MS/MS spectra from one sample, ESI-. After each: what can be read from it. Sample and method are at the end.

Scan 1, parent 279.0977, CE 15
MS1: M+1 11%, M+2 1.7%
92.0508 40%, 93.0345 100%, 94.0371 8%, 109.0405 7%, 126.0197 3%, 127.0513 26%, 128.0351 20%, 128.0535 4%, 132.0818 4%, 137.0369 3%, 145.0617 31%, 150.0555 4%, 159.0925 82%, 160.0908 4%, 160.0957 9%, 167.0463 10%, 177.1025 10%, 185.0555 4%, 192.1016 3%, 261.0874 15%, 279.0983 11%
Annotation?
C13H15N2O5-; most likely C13H16N2O5 as [M-H]-. No structure assigned. (p = 0.99). It comes off at 2.7 min.
Structure candidates for C13H16N2O5 [M-H]-, most likely first: 5-amino-5-oxo-2-[(2-phenoxyacetyl)amino]pentanoic acid, NC(=O)CCC(NC(=O)COc1ccccc1)C(=O)O (in silico): 0.22 | not listed: 0.78
Peak assignments: 92.0508 C6H6N- | 93.0345 C6H5O- | 109.0405 C5H5N2O- | 127.0513 C5H7N2O2- | 128.0351 C5H6NO3- | 132.0818 C9H10N- | 145.0617 C5H9N2O3- | 159.0925 C10H11N2- | 167.0463 C7H7N2O3- | 177.1025 C10H13N2O- | 261.0874 C13H13N2O4- (loss of H2O) | 279.0983 precursor

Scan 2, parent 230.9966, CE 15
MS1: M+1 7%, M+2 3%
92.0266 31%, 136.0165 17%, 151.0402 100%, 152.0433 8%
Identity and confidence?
C8H7O6S-; most likely C8H8O6S as [M-H]-. No structure assigned. (p = 0.99). It comes off at 2.8 min.
Structure candidates for C8H8O6S [M-H]-, most likely first: methyl-4-hydroxybenzoate O-sulfate, COC(=O)c1ccc(OS(=O)(=O)O)cc1: 0.49 | Vanillin-4-sulfate, COc1cc(C=O)ccc1OS(=O)(=O)O: 0.04 | COC(=O)c1cccc(OS(=O)(=O)O)c1 (in silico): 0.03 | not listed: 0.44
Peak assignments: 151.0402 C8H7O3- (loss of SO3)

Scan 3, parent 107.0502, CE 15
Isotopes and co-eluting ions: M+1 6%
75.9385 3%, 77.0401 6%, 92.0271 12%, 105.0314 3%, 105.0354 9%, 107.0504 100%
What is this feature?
Composition C7H7O-; not identified further. (p = 1.00). It comes off at 2.8 min.
Peak assignments: 77.0401 C6H5- (loss of CH2O) | 107.0504 precursor

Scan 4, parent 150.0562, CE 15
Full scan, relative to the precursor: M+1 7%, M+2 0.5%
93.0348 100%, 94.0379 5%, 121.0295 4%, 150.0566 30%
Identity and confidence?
C8H8NO2-; most likely C8H9NO2 as [M-H]-. No structure assigned. (p = 0.99). It comes off at 3.0 min.
Structure candidates for C8H9NO2 [M-H]-, most likely first: 2-hydroxy-N-methylbenzamide, CNC(=O)c1ccccc1O: 0.46 | not listed: 0.54
Peak assignments: 93.0348 C6H5O- (loss of C2H3NO) | 150.0566 precursor

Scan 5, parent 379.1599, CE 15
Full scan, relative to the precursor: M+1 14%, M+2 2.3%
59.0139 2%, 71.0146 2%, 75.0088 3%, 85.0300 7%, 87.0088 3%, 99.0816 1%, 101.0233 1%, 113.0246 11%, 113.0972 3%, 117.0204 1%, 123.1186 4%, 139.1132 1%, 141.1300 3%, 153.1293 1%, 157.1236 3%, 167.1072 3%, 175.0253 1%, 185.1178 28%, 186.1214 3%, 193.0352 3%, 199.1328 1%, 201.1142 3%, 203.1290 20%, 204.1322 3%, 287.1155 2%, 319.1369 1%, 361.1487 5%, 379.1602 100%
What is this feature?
C16H27O10-; most likely C16H28O10 as [M-H]-. No structure assigned. (p = 0.94). It comes off at 3.1 min.
Peak assignments: 59.0139 C2H3O2- | 71.0146 C3H3O2- | 75.0088 C2H3O3- | 85.0300 C4H5O2- | 87.0088 C3H3O3- | 99.0816 C6H11O- | 101.0233 C4H5O3- | 113.0246 C5H5O3- | 113.0972 C7H13O- | 117.0204 C4H5O4- | 123.1186 C9H15- | 139.1132 C9H15O- | 141.1300 C9H17O- | 153.1293 C10H17O- | 157.1236 C9H17O2- | 167.1072 C10H15O2- | 175.0253 C6H7O6- | 185.1178 C10H17O3- | 193.0352 C6H9O7- | 201.1142 C10H17O4- | 203.1290 C10H19O4- | 287.1155 C13H19O7- (loss of C3H8O3) | 361.1487 C16H25O9- (loss of H2O) | 379.1602 precursor

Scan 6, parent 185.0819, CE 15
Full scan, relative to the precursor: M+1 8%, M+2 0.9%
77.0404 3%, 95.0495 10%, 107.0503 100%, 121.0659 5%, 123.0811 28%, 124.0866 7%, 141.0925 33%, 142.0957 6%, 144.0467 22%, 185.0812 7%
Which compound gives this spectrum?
C9H13O4-; most likely C9H14O4 as [M-H]-. No structure assigned. (p = 0.91). It comes off at 3.2 min.
Structure candidates for C9H14O4 [M-H]-, most likely first: 1,1-Cyclopentanediacetic acid, O=C(O)CC1(CC(=O)O)CCCC1: 0.06 | 2-[3-(carboxymethyl)cyclopentyl]acetic acid, O=C(O)CC1CCC(CC(=O)O)C1: 0.04 | not listed: 0.90
Peak assignments: 95.0495 C6H7O- (loss of C3H6O3) | 107.0503 C7H7O- (loss of C2H6O3) | 121.0659 C8H9O- (loss of CH2O2 + H2O) | 123.0811 C8H11O- (loss of CH2O3) | 141.0925 C8H13O2- (loss of CO2) | 185.0812 precursor

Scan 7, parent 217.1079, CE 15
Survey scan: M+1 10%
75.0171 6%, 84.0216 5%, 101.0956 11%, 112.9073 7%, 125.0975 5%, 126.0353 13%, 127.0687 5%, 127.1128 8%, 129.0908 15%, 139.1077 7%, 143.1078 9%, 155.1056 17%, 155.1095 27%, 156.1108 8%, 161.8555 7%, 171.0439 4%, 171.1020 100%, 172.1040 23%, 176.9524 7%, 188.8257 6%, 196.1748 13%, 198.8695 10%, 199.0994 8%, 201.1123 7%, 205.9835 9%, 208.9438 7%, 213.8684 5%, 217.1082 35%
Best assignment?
Composition C10H17O5-; not identified further. (p = 0.99). It comes off at 3.2 min.
Peak assignments: 125.0975 C8H13O- (loss of C2H4O4) | 127.1128 C8H15O- (loss of C2H2O4) | 129.0908 C7H13O2- (loss of C3H4O3) | 143.1078 C8H15O2- (loss of C2H2O3) | 171.1020 C9H15O3- (loss of CH2O2) | 199.0994 C10H15O4- (loss of H2O) | 217.1082 precursor

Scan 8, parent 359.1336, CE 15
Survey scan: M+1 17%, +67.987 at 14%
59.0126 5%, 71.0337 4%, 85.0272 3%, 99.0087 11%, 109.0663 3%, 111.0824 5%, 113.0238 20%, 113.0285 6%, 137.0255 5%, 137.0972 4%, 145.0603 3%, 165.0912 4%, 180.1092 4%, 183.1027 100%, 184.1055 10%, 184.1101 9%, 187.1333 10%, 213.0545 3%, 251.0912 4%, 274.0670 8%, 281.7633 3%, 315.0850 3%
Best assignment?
Composition C16H23O9-; not identified further. (p = 0.90). It comes off at 4.0 min.
Peak assignments: 59.0126 C2H3O2- | 99.0087 C4H3O3- | 111.0824 C7H11O- | 113.0238 C5H5O3- | 137.0255 C7H5O3- | 137.0972 C9H13O- | 183.1027 C10H15O3- | 187.1333 C10H19O3-

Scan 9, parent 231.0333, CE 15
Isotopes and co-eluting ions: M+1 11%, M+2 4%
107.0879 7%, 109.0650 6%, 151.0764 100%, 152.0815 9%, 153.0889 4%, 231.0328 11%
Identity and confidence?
C9H11O5S-; most likely C9H12O5S as [M-H]-. No structure assigned. (p = 0.98). It comes off at 4.1 min.
Structure candidates for C9H12O5S [M-H]-, most likely first: CCCc1cc(O)cc(OS(=O)(=O)O)c1 (in silico): 0.22 | not listed: 0.78
Peak assignments: 107.0879 C8H11- | 109.0650 C7H9O- | 151.0764 C9H11O2- (loss of SO3) | 231.0328 precursor

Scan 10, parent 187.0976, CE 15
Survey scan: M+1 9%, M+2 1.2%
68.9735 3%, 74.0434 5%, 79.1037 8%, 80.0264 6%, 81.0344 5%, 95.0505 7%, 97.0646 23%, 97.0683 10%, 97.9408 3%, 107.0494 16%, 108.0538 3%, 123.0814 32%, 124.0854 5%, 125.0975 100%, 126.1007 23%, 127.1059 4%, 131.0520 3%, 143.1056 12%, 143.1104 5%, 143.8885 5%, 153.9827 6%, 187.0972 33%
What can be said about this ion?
C9H15O4-; most likely C9H16O4 as [M-H]-. No structure assigned. (p = 1.00). It comes off at 4.2 min.
Structure candidates for C9H16O4 [M-H]-, most likely first: Azelaic acid, O=C(O)CCCCCCCC(=O)O: 0.34 | not listed: 0.66
Peak assignments: 81.0344 C5H5O- | 95.0505 C6H7O- (loss of C3H8O3) | 97.0646 C6H9O- (loss of C3H6O3) | 107.0494 C7H7O- (loss of C2H8O3) | 123.0814 C8H11O- (loss of CH2O2 + H2O) | 125.0975 C8H13O- (loss of CH2O3) | 187.0972 precursor

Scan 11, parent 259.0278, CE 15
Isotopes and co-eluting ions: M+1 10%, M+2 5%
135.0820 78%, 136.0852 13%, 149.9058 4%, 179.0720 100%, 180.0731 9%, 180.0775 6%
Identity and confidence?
C10H11O6S-; most likely C10H12O6S as [M-H]-. No structure assigned. (p = 0.95). It comes off at 4.3 min.
Peak assignments: 135.0820 C9H11O- | 179.0720 C10H11O3- (loss of SO3)

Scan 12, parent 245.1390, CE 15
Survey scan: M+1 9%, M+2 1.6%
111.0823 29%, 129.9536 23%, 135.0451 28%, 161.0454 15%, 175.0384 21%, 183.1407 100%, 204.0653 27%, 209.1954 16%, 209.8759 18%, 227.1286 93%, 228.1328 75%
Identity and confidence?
Composition C12H21O5-; not identified further. (p = 0.90). It comes off at 4.7 min.
Structure candidates for C12H22O5 [M-H]-, most likely first: 6-hydroxydodecanedioic acid, O=C(O)CCCCCC(O)CCCCC(=O)O: 0.42 | 2-hydroxydodecanedioic acid, O=C(O)CCCCCCCCCC(O)C(=O)O: 0.09 | 3-hydroxydodecanedioic acid, O=C(O)CCCCCCCCC(O)CC(=O)O: 0.08 | 5-hydroxydodecanedioic acid, O=C(O)CCCCCCC(O)CCCC(=O)O: 0.06 | 4-hydroxydodecanedioic acid, O=C(O)CCCCCCCC(O)CCC(=O)O (in silico): 0.03 | not listed: 0.32
Peak assignments: 111.0823 C7H11O- | 161.0454 C6H9O5- (loss of C6H12) | 183.1407 C11H19O2- (loss of CH2O3) | 227.1286 C12H19O4- (loss of H2O)

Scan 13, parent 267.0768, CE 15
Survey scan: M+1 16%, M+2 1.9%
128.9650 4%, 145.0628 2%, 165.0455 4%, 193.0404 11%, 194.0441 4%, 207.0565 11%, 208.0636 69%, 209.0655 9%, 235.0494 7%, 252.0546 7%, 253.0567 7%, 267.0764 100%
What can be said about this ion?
Composition C15H11N2O3-; not identified further. (p = 0.91). It comes off at 4.8 min.
Peak assignments: 207.0565 C13H7N2O- (loss of C2H4O2) | 267.0764 precursor

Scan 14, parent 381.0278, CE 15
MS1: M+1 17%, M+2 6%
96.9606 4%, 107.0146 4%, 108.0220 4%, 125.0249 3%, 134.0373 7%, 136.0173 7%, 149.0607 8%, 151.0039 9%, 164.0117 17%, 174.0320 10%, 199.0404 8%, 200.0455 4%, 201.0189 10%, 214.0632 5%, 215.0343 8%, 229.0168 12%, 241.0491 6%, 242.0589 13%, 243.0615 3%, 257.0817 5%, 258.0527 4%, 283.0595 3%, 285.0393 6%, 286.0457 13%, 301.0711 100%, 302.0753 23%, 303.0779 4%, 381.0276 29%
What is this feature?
C16H13O9S-; most likely C16H14O9S as [M-H]-. No structure assigned. (p = 0.99). It comes off at 5.9 min.
Structure candidates for C16H14O9S [M-H]-, most likely first: hesperetin 3'-O-sulfate, COc1ccc(C2CC(=O)c3c(O)cc(O)cc3O2)cc1OS(=O)(=O)O: 0.11 | COc1cc(C2CC(=O)c3c(O)cc(O)cc3O2)ccc1OS(=O)(=O)O (in silico): 0.03 | not listed: 0.86
Peak assignments: 96.9606 HO4S- | 149.0607 C9H9O2- | 199.0404 C12H7O3- | 215.0343 C12H7O4- | 229.0168 C9H9O5S- | 241.0491 C14H9O4- | 257.0817 C15H13O4- | 285.0393 C15H9O6- (loss of CH4O3S) | 301.0711 C16H13O6- (loss of SO3) | 381.0276 precursor

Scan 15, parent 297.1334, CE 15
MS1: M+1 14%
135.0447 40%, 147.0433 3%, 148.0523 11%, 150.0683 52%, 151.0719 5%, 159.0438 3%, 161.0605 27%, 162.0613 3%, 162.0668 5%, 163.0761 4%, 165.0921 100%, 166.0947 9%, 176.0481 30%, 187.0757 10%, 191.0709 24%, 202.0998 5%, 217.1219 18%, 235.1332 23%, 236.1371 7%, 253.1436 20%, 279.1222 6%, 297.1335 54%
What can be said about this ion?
C15H21O6-; most likely C15H22O6 as [M-H]-. No structure assigned. (p = 0.98). It comes off at 6.1 min.
Peak assignments: 135.0447 C8H7O2- | 161.0605 C10H9O2- | 165.0921 C10H13O2- | 187.0757 C12H11O2- | 191.0709 C11H11O3- | 217.1219 C14H17O2- (loss of CH4O4) | 235.1332 C14H19O3- (loss of CH2O3) | 253.1436 C14H21O4- (loss of CO2) | 279.1222 C15H19O5- (loss of H2O) | 297.1335 precursor

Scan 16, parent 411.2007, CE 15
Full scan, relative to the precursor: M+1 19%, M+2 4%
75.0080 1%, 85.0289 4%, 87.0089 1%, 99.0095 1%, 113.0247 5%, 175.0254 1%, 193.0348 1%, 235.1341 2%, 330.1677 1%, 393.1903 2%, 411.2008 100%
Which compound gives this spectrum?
C21H31O8-; most likely C21H32O8 as [M-H]-. No structure assigned. (p = 0.93). It comes off at 6.1 min.
Peak assignments: 75.0080 C2H3O3- | 85.0289 C4H5O2- | 87.0089 C3H3O3- | 99.0095 C4H3O3- | 113.0247 C5H5O3- | 175.0254 C6H7O6- | 193.0348 C6H9O7- | 235.1341 C14H19O3- | 393.1903 C21H29O7- (loss of H2O) | 411.2008 precursor

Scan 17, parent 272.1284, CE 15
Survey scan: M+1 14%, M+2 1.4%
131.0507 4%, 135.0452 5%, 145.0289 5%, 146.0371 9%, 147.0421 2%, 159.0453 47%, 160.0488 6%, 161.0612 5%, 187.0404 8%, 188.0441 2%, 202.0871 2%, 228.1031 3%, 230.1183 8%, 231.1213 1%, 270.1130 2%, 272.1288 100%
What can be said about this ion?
Composition C16H18NO3-; not identified further. (p = 1.00). It comes off at 6.4 min.
Peak assignments: 131.0507 C9H7O- | 135.0452 C8H7O2- | 145.0289 C9H5O2- | 159.0453 C10H7O2- | 161.0612 C10H9O2- | 187.0404 C11H7O3- (loss of C5H11N) | 228.1031 C14H14NO2- (loss of C2H4O) | 230.1183 C14H16NO2- (loss of C2H2O) | 272.1288 precursor

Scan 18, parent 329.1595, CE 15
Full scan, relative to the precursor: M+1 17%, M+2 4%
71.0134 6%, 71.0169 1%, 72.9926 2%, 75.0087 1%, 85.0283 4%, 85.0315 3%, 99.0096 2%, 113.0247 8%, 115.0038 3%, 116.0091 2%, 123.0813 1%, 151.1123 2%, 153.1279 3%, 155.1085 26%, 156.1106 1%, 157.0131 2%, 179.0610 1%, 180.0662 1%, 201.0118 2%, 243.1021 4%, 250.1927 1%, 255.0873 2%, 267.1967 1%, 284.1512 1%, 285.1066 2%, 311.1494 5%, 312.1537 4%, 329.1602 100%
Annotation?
Best ion formula, uncertain: C16H25O7-. (p = 0.84). It comes off at 6.6 min.
Structure candidates for C16H26O7 [M-H]-, most likely first: CC1(C)C2CCC1(C)C(OC1OC(C(=O)O)C(O)C(O)C1O)C2: 0.14 | not listed: 0.86
Peak assignments: 71.0134 C3H3O2- | 72.9926 C2HO3- | 75.0087 C2H3O3- | 85.0283 C4H5O2- | 99.0096 C4H3O3- | 113.0247 C5H5O3- | 115.0038 C4H3O4- | 123.0813 C8H11O- | 151.1123 C10H15O- | 153.1279 C10H17O- | 155.1085 C9H15O2- | 157.0131 C6H5O5- | 243.1021 C15H15O3- (loss of CH10O4) | 255.0873 C12H15O6- (loss of C4H10O) | 311.1494 C16H23O6- (loss of H2O) | 329.1602 precursor

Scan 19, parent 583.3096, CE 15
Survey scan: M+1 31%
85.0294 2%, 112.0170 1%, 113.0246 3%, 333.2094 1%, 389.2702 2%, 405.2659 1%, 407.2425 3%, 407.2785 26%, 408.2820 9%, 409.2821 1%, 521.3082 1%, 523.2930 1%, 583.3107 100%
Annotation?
C30H47O11-; most likely C30H48O11 as [M-H]-. No structure assigned. (p = 0.90). It comes off at 6.8 min.
Structure candidates for C30H48O11 [M-H]-, most likely first: hyocholoyl-24-O-(beta-glucuronate), CC(CCC(=O)OC1OC(C(=O)O)C(O)C(O)C1O)C1CCC2C3C(O)C(O)C4CC(O)CCC4(C)C3CCC12C: 0.15 | choloyl-24-O-(beta-glucuronate), CC(CCC(=O)OC1OC(C(=O)O)C(O)C(O)C1O)C1CCC2C3C(O)CC4CC(O)CCC4(C)C3CC(O)C12C: 0.09 | not listed: 0.76
Peak assignments: 85.0294 C4H5O2- | 113.0246 C5H5O3- | 333.2094 C20H29O4- | 389.2702 C24H37O4- | 407.2425 C23H35O6- | 407.2785 C24H39O5- | 521.3082 C29H45O8- (loss of CH2O3) | 583.3107 precursor

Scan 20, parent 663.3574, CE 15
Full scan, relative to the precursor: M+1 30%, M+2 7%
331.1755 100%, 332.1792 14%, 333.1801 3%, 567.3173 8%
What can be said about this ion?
Composition C32H55O14-; not identified further. Another ion of the same compound would help confirm this. (p = 0.95). It comes off at 6.9 min.
Peak assignments: 331.1755 C16H27O7- | 567.3173 C30H47O10- (loss of C2H8O4)

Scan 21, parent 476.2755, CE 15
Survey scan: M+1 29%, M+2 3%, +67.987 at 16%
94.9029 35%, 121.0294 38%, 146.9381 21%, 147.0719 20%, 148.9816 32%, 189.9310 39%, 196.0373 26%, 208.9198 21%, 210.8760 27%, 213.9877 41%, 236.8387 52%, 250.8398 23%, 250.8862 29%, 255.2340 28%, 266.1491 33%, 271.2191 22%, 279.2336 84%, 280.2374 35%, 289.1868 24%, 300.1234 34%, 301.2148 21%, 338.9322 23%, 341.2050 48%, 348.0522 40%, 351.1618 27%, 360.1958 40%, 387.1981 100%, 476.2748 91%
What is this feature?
[M-H]- of LPE 18:2, C23H44NO7P (rule-based lipid annotation). It comes off at 8.5 min.
Peak assignments: 121.0294 C7H5O2- | 196.0373 C5H11NO5P- | 255.2340 C16H31O2- | 279.2336 C18H31O2- | 300.1234 C10H23NO7P- | 360.1958 C17H31NO5P- | 476.2748 precursor

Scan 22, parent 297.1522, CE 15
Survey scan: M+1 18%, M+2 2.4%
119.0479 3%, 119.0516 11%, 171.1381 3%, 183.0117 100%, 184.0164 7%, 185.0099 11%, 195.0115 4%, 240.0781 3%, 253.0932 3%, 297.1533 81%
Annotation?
C16H25O3S-; most likely C16H26O3S as [M-H]-. No structure assigned. (p = 0.96). It comes off at 10.2 min.
Structure candidates for C16H26O3S [M-H]-, most likely first: 4-decan-3-ylbenzenesulfonic acid, CCCCCCCC(CC)c1ccc(S(=O)(=O)O)cc1: 0.18 | 4-decan-2-ylbenzenesulfonic acid, CCCCCCCCC(C)c1ccc(S(=O)(=O)O)cc1: 0.07 | 4-decylbenzenesulfonic acid, CCCCCCCCCCc1ccc(S(=O)(=O)O)cc1: 0.05 | 4-decan-5-ylbenzenesulfonic acid, CCCCCC(CCCC)c1ccc(S(=O)(=O)O)cc1: 0.04 | C10-LAS, CCCCCCC(CCC)c1ccc(S(=O)(=O)O)cc1: 0.04 | not listed: 0.62
Peak assignments: 119.0516 C8H7O- | 183.0117 C8H7O3S- | 297.1533 precursor

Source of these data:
MS platform: Waters SYNAPT G2-S
